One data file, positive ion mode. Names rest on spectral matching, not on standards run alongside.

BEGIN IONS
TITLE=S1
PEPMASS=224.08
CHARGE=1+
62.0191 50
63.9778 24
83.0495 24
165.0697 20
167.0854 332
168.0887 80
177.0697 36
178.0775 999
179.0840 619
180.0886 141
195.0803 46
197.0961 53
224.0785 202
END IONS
Unassigned. Retention 2.2 min.

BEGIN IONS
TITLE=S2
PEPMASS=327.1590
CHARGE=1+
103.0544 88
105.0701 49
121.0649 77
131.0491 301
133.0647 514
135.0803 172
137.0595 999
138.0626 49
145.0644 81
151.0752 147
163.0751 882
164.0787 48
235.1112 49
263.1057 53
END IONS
Peaks explained: 163.0751 C10H11O2+, 137.0595 C8H9O2+, 133.0647 C9H9O+, 131.0491 C9H7O+. Putatively Secoisolariciresinol (C20H26O6, [M+H-2H2O]+): COc1cc(CC(CO)C(CO)Cc2ccc(O)c(OC)c2)ccc1O. Compound class: Dibenzylbutane lignans. Retention 3.2 min.

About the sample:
Sample origin: Euphorbiaceae
Acquired on: Q-Exactive Plus
Preparation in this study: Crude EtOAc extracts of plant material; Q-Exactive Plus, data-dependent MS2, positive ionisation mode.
Extract: ethyl acetate
Method: Q-Exactive Plus, ddMS2, positive mode
Material: plant crude extract
Setting: New Caledonia
Title: New Caledonian Euphorbiaceae part1
Keywords: euphorbiaceae, new-caledonia
Accession: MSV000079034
